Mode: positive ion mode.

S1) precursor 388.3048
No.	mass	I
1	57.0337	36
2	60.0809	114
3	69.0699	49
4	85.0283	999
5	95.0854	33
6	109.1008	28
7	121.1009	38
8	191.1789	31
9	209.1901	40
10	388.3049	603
Lipid: CAR 14:0;O (C21H41NO5, [M+H]+). RT = 5.9 min.
Fragment ions: 388.3049 C21H42NO5+ (precursor) | 85.0283 C4H5O2+ | 69.0699 C5H9+ | 60.0809 C3H10N+

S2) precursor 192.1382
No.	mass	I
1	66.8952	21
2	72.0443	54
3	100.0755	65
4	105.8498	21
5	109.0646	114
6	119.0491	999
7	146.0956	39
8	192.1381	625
The ion is C12H18NO+. Likely class: Benzene and substituted derivatives. RT = 6.3 min.
Fragment ions: 192.1381 C12H18NO+ (precursor) | 119.0491 C8H7O+ loss of C4H11N | 109.0646 C7H9O+ loss of C5H9N | 100.0755 C5H10NO+ loss of C7H8 | 72.0443 C3H6NO+

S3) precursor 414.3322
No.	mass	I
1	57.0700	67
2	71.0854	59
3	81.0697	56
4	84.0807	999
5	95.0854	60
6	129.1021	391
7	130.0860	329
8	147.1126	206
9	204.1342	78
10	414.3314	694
Ion C22H44N3O4+, likely [M+H]+ of C22H43N3O4; structure open. Likely class: Carboxylic acids and derivatives. RT = 6.3 min.
Fragment ions: 414.3314 C22H44N3O4+ (precursor) | 204.1342 C8H18N3O3+ | 147.1126 C6H15N2O2+ | 130.0860 C6H12NO2+ | 129.1021 C6H13N2O+ | 95.0854 C7H11+ | 84.0807 C5H10N+ | 81.0697 C6H9+ | 71.0854 C5H11+ | 57.0700 C4H9+
Structure candidates for C22H43N3O4 [M+H]+, most likely first: CCCCCCCCCCCCCC(=O)NCC(=O)NC(CCCCN)C(=O)O (in silico), p=0.22 | none of these, p=0.78

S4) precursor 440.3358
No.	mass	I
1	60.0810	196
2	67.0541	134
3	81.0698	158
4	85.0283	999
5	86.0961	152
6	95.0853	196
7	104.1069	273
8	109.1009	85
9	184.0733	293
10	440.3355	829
CAR 18:2;O, C25H45NO5, [M+H]+; acylcarnitine by its class-specific fragments. RT = 6.3 min.
Fragment ions: 440.3355 C25H46NO5+ (precursor) | 184.0733 C9H12O4+• | 109.1009 C8H13+ | 104.1069 C5H14NO+ | 95.0853 C7H11+ | 86.0961 C5H12N+ | 85.0283 C4H5O2+ | 81.0698 C6H9+ | 67.0541 C5H7+ | 60.0810 C3H10N+

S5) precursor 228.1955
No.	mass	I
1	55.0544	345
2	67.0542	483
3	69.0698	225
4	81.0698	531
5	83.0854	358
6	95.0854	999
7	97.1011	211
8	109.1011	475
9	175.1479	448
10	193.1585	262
The ion is C13H26NO2+. RT = 5.9 min.
Fragment ions: 193.1585 C13H21O+ loss of H2O + NH3 | 175.1479 C13H19+ loss of 2 H2O + NH3 | 109.1011 C8H13+ | 97.1011 C7H13+ | 95.0854 C7H11+ | 83.0854 C6H11+ | 81.0698 C6H9+ | 69.0698 C5H9+ | 67.0542 C5H7+ | 55.0544 C4H7+

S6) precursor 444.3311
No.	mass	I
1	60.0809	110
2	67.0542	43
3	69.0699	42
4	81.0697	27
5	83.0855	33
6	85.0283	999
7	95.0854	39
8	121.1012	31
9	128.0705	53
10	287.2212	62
Fragments are those of a acylcarnitine. Mass fits CAR 17:1;O2, C24H45NO6, as [M+H]+. RT = 6.3 min.
Fragment ions: 287.2212 C16H31O4+ | 128.0705 C6H10NO2+ | 85.0283 C4H5O2+ | 69.0699 C5H9+ | 67.0542 C5H7+ | 60.0809 C3H10N+

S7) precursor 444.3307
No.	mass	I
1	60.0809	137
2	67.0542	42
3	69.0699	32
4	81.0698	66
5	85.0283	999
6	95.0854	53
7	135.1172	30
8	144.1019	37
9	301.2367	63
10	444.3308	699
CAR 17:1;O2, C24H45NO6, [M+H]+; acylcarnitine by its class-specific fragments. RT = 6.0 min.
Fragment ions: 444.3308 C24H46NO6+ (precursor) | 301.2367 C17H33O4+ | 95.0854 C7H11+ | 85.0283 C4H5O2+ | 81.0698 C6H9+ | 67.0542 C5H7+ | 60.0809 C3H10N+

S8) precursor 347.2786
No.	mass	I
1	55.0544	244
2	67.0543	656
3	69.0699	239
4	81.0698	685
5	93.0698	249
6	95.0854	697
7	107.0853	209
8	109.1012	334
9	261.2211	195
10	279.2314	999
Ion C19H39O5+, likely [M+H]+ of C19H38O5; structure open. RT = 6.2 min.
Fragment ions: 279.2314 C18H31O2+ loss of CH8O3 | 261.2211 C18H29O+ loss of CH10O4 | 109.1012 C8H13+ | 107.0853 C8H11+ | 95.0854 C7H11+ | 93.0698 C7H9+ | 81.0698 C6H9+ | 69.0699 C5H9+ | 67.0543 C5H7+ | 55.0544 C4H7+
Structure candidates for C19H38O5 [M+H]+, most likely first: methyl (9S,12S,13S)-9,12,13-trihydroxyoctadecanoate, CCCCCC(O)C(O)CCC(O)CCCCCCCC(=O)OC, p=0.30 | methyl 9,10,13-trihydroxyoctadecanoate, CCCCCC(O)CCC(O)C(O)CCCCCCCC(=O)OC, p=0.05 | methyl 9,10,12-trihydroxyoctadecanoate, CCCCCCC(O)CC(O)C(O)CCCCCCCC(=O)OC, p=0.03 | CCCCCC(O)C(O)CC(O)CCCCCCCCC(=O)OC (in silico), p=0.03 | none of these, p=0.59

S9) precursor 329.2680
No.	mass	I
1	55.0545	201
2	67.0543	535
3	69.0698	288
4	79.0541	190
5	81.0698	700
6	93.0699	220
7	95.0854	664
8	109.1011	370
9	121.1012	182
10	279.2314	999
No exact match. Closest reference: FA 18:1;O2 ([M+H]+ 315.2530), shifted by +14.0157 (+CH2). So [M+H]+ of C19H36O4. Probably one more CH2 (methylated form or homolog); the site is not known. The formula is firmer than the structure. RT = 6.2 min.
Fragment ions: 279.2314 C18H31O2+ loss of CH6O2 | 121.1012 C9H13+ | 109.1011 C8H13+ | 95.0854 C7H11+ | 93.0699 C7H9+ | 81.0698 C6H9+ | 79.0541 C6H7+ | 69.0698 C5H9+ | 67.0543 C5H7+ | 55.0545 C4H7+

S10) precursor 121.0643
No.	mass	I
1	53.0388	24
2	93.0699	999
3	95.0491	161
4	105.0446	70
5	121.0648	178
The ion is C8H9O+. RT = 6.2 min.
Fragment ions: 121.0648 C8H9O+ (precursor) | 95.0491 C6H7O+ loss of C2H2 | 93.0699 C7H9+ loss of CO

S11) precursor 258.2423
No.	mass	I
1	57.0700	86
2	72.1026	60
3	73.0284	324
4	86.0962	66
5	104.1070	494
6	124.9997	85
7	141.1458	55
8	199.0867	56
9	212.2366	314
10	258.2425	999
The ion is C15H32NO2+. RT = 6.1 min.
Fragment ions: 258.2425 C15H32NO2+ (precursor) | 212.2366 C14H30N+ loss of CH2O2 | 104.1070 C5H14NO+ | 86.0962 C5H12N+ | 73.0284 C3H5O2+ | 57.0700 C4H9+
Structure candidates for C15H31NO2 [M+H]+, most likely first: 3-(dimethylamino)propyl decanoate, CCCCCCCCCC(=O)OCCCN(C)C, p=0.26 | N-(5-hydroxypentyl)decanamide, CCCCCCCCCC(=O)NCCCCCO, p=0.07 | 5-aminopentyl decanoate, CCCCCCCCCC(=O)OCCCCCN, p=0.06 | none of these, p=0.61

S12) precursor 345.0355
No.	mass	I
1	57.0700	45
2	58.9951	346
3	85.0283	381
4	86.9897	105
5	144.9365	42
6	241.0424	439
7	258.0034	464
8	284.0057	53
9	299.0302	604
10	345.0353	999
Ion C16H13N2O3S2+, likely [M+H]+ of C16H12N2O3S2; structure open. RT = 6.0 min.
Fragment ions: 345.0353 C16H13N2O3S2+ (precursor) | 299.0302 C15H11N2OS2+ loss of CH2O2 | 258.0034 C13H8NOS2+ loss of C3H5NO2 | 241.0424 C13H9N2OS+ | 86.9897 C3H3OS+ | 85.0283 C4H5O2+ | 58.9951 C2H3S+
Structure candidates for C16H12N2O3S2 [M+H]+, most likely first: COc1ccc2c(ccc3nc(C4=NC(C(=O)O)CS4)sc32)c1 (in silico), p=0.14 | O=C(O)C1CSC(C2=NC3=CC(C=c4cc(O)ccc4=C3)S2)=N1, p=0.03 | none of these, p=0.83

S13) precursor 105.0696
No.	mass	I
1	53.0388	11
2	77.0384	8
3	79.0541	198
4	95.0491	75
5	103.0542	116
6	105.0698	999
The ion is C8H9+. May be an in-source fragment. RT = 6.2 min.
Fragment ions: 105.0698 C8H9+ (precursor) | 79.0541 C6H7+ loss of C2H2 | 53.0388 C4H5+ loss of C4H4

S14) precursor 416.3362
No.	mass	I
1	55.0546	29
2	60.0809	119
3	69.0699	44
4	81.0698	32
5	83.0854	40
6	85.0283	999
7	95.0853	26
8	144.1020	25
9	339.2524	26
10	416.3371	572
acylcarnitine; CAR 16:0;O; C23H45NO5; [M+H]+. RT = 5.9 min.
Fragment ions: 416.3371 C23H46NO5+ (precursor) | 85.0283 C4H5O2+ | 69.0699 C5H9+ | 60.0809 C3H10N+

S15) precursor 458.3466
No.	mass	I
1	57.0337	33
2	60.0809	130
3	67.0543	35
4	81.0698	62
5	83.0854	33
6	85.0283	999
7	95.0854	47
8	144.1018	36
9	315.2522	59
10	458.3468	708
Level 3: CAR 18:1;O2 | C25H47NO6 | [M+H]+. RT = 6.2 min.
Fragment ions: 458.3468 C25H48NO6+ (precursor) | 315.2522 C18H35O4+ | 95.0854 C7H11+ | 85.0283 C4H5O2+ | 81.0698 C6H9+ | 60.0809 C3H10N+

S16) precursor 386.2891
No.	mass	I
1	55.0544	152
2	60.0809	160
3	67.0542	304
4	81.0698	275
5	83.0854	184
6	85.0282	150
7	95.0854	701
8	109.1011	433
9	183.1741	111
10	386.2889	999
The ion is C21H40NO5+. RT = 6.1 min.
Fragment ions: 386.2889 C21H40NO5+ (precursor) | 183.1741 C12H23O+ | 109.1011 C8H13+ | 95.0854 C7H11+ | 85.0282 C4H5O2+ | 83.0854 C6H11+ | 81.0698 C6H9+ | 67.0542 C5H7+ | 60.0809 C3H10N+ | 55.0544 C4H7+

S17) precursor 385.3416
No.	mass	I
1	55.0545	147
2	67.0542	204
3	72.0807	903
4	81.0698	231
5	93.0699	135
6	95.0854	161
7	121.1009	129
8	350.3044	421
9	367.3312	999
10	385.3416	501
Ion C22H45N2O3+, likely [M+H]+ of C22H44N2O3; structure open. Likely class: Fatty Acyls. RT = 5.9 min.
Fragment ions: 385.3416 C22H45N2O3+ (precursor) | 367.3312 C22H43N2O2+ loss of H2O | 350.3044 C22H40NO2+ loss of H2O + NH3 | 121.1009 C9H13+ | 95.0854 C7H11+ | 93.0699 C7H9+ | 81.0698 C6H9+ | 72.0807 C4H10N+ | 67.0542 C5H7+ | 55.0545 C4H7+

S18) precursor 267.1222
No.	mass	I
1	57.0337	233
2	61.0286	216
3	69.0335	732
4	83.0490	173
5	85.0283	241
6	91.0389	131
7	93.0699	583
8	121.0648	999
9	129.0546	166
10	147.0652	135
The ion is C14H19O5+. RT = 6.2 min.
Fragment ions: 147.0652 C6H11O4+ | 129.0546 C6H9O3+ | 121.0648 C8H9O+ | 93.0699 C7H9+ | 91.0389 C3H7O3+ | 85.0283 C4H5O2+ | 83.0490 C5H7O+ | 69.0335 C4H5O+ | 61.0286 C2H5O2+ | 57.0337 C3H5O+

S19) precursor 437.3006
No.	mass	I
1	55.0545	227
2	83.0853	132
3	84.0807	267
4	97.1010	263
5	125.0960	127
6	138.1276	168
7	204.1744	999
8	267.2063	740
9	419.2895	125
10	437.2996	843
Ion C24H41N2O5+, likely [M+H]+ of C24H40N2O5; structure open. RT = 5.9 min.
Fragment ions: 437.2996 C24H41N2O5+ (precursor) | 419.2895 C24H39N2O4+ loss of H2O | 267.2063 C15H27N2O2+ | 204.1744 C14H22N+ | 138.1276 C9H16N+ | 125.0960 C8H13O+ | 97.1010 C7H13+ | 84.0807 C5H10N+ | 83.0853 C6H11+ | 55.0545 C4H7+

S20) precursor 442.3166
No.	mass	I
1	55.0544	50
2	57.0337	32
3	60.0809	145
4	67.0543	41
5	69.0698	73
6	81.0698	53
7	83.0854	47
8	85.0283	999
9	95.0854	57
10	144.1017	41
acylcarnitine; CAR 17:2;O2; C24H43NO6; [M+H]+. RT = 6.1 min.
Fragment ions: 144.1017 C7H14NO2+ | 95.0854 C7H11+ | 85.0283 C4H5O2+ | 83.0854 C6H11+ | 81.0698 C6H9+ | 69.0698 C5H9+ | 67.0543 C5H7+ | 60.0809 C3H10N+ | 55.0544 C4H7+

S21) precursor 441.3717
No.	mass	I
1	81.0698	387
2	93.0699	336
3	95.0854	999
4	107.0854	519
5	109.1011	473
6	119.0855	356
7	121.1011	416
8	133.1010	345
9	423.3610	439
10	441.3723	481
The ion is C30H49O2+. RT = 6.1 min.
Fragment ions: 441.3723 C30H49O2+ (precursor) | 423.3610 C30H47O+ loss of H2O | 133.1010 C10H13+ | 121.1011 C9H13+ | 119.0855 C9H11+ | 109.1011 C8H13+ | 107.0854 C8H11+ | 95.0854 C7H11+ | 93.0699 C7H9+ | 81.0698 C6H9+

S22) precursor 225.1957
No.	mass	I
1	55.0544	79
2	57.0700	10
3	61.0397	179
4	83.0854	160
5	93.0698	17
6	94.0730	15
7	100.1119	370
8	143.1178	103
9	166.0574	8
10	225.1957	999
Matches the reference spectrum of Dicyclohexylurea. Formula C13H24N2O, ion [M+H]+, structure O=C(NC1CCCCC1)NC1CCCCC1. RT = 6.1 min.
Fragment ions: 225.1957 C13H25N2O+ (precursor) | 143.1178 C7H15N2O+ (piece *NC(=O)NC1CCCCC1) | 100.1119 C6H14N+ (piece *NC1CCCCC1) | 83.0854 C6H11+ (piece *C1CCCCC1) | 55.0544 C4H7+

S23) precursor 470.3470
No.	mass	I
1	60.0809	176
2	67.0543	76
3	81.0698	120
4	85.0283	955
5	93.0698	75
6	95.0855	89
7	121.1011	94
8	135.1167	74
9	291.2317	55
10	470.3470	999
Level 3: CAR 19:2;O2 | C26H47NO6 | [M+H]+. RT = 6.2 min.
Fragment ions: 470.3470 C26H48NO6+ (precursor) | 291.2317 C19H31O2+ | 135.1167 C10H15+ | 121.1011 C9H13+ | 95.0855 C7H11+ | 93.0698 C7H9+ | 85.0283 C4H5O2+ | 81.0698 C6H9+ | 67.0543 C5H7+ | 60.0809 C3H10N+

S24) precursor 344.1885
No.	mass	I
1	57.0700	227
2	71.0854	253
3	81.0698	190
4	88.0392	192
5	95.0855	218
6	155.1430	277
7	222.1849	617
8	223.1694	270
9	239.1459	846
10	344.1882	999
Ion C17H30NO4S+, likely [M+H]+ of C17H29NO4S; structure open. Likely class: Carboxylic acids and derivatives. RT = 5.9 min.
Fragment ions: 344.1882 C17H30NO4S+ (precursor) | 239.1459 C14H23OS+ | 223.1694 C14H23O2+ | 222.1849 C14H24NO+ | 155.1430 C10H19O+ | 95.0855 C7H11+ | 88.0392 C3H6NO2+ | 81.0698 C6H9+ | 71.0854 C5H11+ | 57.0700 C4H9+

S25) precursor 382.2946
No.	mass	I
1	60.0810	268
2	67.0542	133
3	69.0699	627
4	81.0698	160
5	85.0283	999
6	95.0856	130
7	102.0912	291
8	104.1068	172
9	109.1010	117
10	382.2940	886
Level 3: related to CAR 18:2, with -C3H6 (-42.0470 Da). So [M+H]+ of C22H39NO4. The link is tentative. RT = 6.2 min.
Fragment ions: 382.2940 C22H40NO4+ (precursor) | 109.1010 C8H13+ | 95.0856 C7H11+ | 85.0283 C4H5O2+ | 81.0698 C6H9+ | 69.0699 C5H9+ | 67.0542 C5H7+ | 60.0810 C3H10N+

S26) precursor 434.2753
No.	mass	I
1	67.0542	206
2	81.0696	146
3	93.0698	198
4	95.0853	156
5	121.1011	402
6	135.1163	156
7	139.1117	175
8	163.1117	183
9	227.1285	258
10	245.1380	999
Ion C21H40NO8+, likely [M+NH4]+ of C21H36O8; structure open. RT = 5.8 min.
Fragment ions: 245.1380 C12H21O5+ | 227.1285 C12H19O4+ | 163.1117 C11H15O+ | 139.1117 C9H15O+ | 135.1163 C10H15+ | 121.1011 C9H13+ | 95.0853 C7H11+ | 93.0698 C7H9+ | 81.0696 C6H9+ | 67.0542 C5H7+

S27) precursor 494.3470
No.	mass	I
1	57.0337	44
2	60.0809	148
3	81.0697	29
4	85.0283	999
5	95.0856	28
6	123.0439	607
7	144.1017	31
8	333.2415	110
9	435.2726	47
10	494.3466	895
acylcarnitine; CAR 21:4;O2; C28H47NO6; [M+H]+. RT = 6.2 min.
Fragment ions: 494.3466 C28H48NO6+ (precursor) | 435.2726 C25H39O6+ loss of C3H9N | 333.2415 C21H33O3+ | 123.0439 C7H7O2+ | 85.0283 C4H5O2+ | 60.0809 C3H10N+ | 57.0337 C3H5O+

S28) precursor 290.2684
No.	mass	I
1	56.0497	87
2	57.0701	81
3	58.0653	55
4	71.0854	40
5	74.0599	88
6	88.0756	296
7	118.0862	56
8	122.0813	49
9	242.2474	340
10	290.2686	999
The ion is C16H36NO3+. Likely class: Organonitrogen compounds. RT = 6.0 min.
Fragment ions: 290.2686 C16H36NO3+ (precursor) | 242.2474 C15H32NO+ loss of CH4O2 | 122.0813 C4H12NO3+ | 118.0862 C5H12NO2+ | 88.0756 C4H10NO+ | 74.0599 C3H8NO+ | 71.0854 C5H11+ | 58.0653 C3H8N+ | 57.0701 C4H9+ | 56.0497 C3H6N+

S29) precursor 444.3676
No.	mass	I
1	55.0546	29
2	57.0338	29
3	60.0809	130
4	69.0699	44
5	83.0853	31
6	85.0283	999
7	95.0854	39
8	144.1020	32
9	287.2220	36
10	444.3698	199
Level 3: CAR 18:0;O | C25H49NO5 | [M+H]+. RT = 6.3 min.
Fragment ions: 444.3698 C25H50NO5+ (precursor) | 85.0283 C4H5O2+ | 69.0699 C5H9+ | 60.0809 C3H10N+

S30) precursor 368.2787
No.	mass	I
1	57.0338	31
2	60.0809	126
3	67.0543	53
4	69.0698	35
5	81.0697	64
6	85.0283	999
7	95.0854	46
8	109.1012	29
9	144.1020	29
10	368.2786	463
[M+H]+ of CAR 14:2, C21H37NO4 (rule-based lipid annotation). RT = 6.2 min.
Fragment ions: 368.2786 C21H38NO4+ (precursor) | 95.0854 C7H11+ | 85.0283 C4H5O2+ | 81.0697 C6H9+ | 67.0543 C5H7+ | 60.0809 C3H10N+

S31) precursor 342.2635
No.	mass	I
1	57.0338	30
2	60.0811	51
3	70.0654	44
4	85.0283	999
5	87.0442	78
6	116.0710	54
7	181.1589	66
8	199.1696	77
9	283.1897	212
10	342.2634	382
Fragments are those of a acylcarnitine. Mass fits CAR 12:1, C19H35NO4, as [M+H]+. RT = 6.0 min.
Fragment ions: 342.2634 C19H36NO4+ (precursor) | 283.1897 C16H27O4+ loss of C3H9N | 199.1696 C12H23O2+ | 181.1589 C12H21O+ | 116.0710 C5H10NO2+ | 87.0442 C4H7O2+ | 85.0283 C4H5O2+ | 70.0654 C4H8N+ | 60.0811 C3H10N+

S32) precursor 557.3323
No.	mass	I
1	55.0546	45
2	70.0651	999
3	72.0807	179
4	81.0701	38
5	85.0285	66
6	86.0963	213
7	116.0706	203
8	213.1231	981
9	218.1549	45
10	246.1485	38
The ion is C30H45N4O6+. Likely class: Carboxylic acids and derivatives. RT = 5.8 min.
Fragment ions: 213.1231 C10H17N2O3+ | 116.0706 C5H10NO2+ | 86.0963 C5H12N+ | 85.0285 C4H5O2+ | 72.0807 C4H10N+ | 70.0651 C4H8N+ | 55.0546 C4H7+

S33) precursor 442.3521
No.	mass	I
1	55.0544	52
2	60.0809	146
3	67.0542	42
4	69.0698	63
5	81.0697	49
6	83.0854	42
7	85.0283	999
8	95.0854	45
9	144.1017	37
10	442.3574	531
CAR 18:1;O, C25H47NO5, [M+H]+; acylcarnitine by its class-specific fragments. RT = 6.1 min.
Fragment ions: 442.3574 C25H48NO5+ (precursor) | 95.0854 C7H11+ | 85.0283 C4H5O2+ | 83.0854 C6H11+ | 81.0697 C6H9+ | 69.0698 C5H9+ | 67.0542 C5H7+ | 60.0809 C3H10N+ | 55.0544 C4H7+

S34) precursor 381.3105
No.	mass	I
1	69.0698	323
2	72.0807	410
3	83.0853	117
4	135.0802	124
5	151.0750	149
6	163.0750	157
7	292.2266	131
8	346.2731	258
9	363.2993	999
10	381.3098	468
Best ion formula, uncertain: C22H41N2O3+. RT = 5.8 min.
Fragment ions: 381.3098 C22H41N2O3+ (precursor) | 363.2993 C22H39N2O2+ loss of H2O | 346.2731 C22H36NO2+ loss of H2O + NH3 | 292.2266 C18H30NO2+ loss of C4H11NO | 163.0750 C10H11O2+ | 151.0750 C9H11O2+ | 135.0802 C9H11O+ | 83.0853 C6H11+ | 72.0807 C4H10N+ | 69.0698 C5H9+

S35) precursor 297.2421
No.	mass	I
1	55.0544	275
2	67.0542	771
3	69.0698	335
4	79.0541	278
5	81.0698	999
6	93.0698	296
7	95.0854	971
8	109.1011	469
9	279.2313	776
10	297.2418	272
The ion is C18H33O3+. RT = 6.4 min.
Fragment ions: 297.2418 C18H33O3+ (precursor) | 279.2313 C18H31O2+ loss of H2O | 109.1011 C8H13+ | 95.0854 C7H11+ | 93.0698 C7H9+ | 81.0698 C6H9+ | 79.0541 C6H7+ | 69.0698 C5H9+ | 67.0542 C5H7+ | 55.0544 C4H7+

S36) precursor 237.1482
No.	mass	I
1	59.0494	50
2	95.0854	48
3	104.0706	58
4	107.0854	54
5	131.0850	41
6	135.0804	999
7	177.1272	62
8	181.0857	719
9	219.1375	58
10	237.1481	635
The ion is C14H21O3+. RT = 5.9 min.
Fragment ions: 237.1481 C14H21O3+ (precursor) | 219.1375 C14H19O2+ loss of H2O | 181.0857 C10H13O3+ loss of C4H8 | 177.1272 C12H17O+ loss of C2H4O2 | 135.0804 C9H11O+ | 131.0850 C10H11+ | 107.0854 C8H11+ | 95.0854 C7H11+ | 59.0494 C3H7O+

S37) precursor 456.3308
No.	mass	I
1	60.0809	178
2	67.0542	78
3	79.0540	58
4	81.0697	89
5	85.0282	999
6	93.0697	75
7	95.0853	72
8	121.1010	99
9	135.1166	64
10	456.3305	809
Level 3: CAR 18:2;O2 | C25H45NO6 | [M+H]+. RT = 6.0 min.
Fragment ions: 456.3305 C25H46NO6+ (precursor) | 135.1166 C10H15+ | 121.1010 C9H13+ | 95.0853 C7H11+ | 93.0697 C7H9+ | 85.0282 C4H5O2+ | 81.0697 C6H9+ | 79.0540 C6H7+ | 67.0542 C5H7+ | 60.0809 C3H10N+

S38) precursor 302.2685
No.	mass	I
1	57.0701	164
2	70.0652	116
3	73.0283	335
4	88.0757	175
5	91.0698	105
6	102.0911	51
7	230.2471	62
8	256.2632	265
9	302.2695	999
Ion C17H36NO3+, likely [M+H]+ of C17H35NO3; structure open. RT = 6.1 min.
Fragment ions: 302.2695 C17H36NO3+ (precursor) | 256.2632 C16H34NO+ loss of CH2O2 | 230.2471 C14H32NO+ loss of C3H4O2 | 102.0911 C5H12NO+ | 88.0757 C4H10NO+ | 73.0283 C3H5O2+ | 70.0652 C4H8N+ | 57.0701 C4H9+

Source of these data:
Organism: Mus musculus
Instrument: Q Exactive
Sample: material: cecum; extract: 70% methanol
Data set: BAAT knockout mouse metabolome
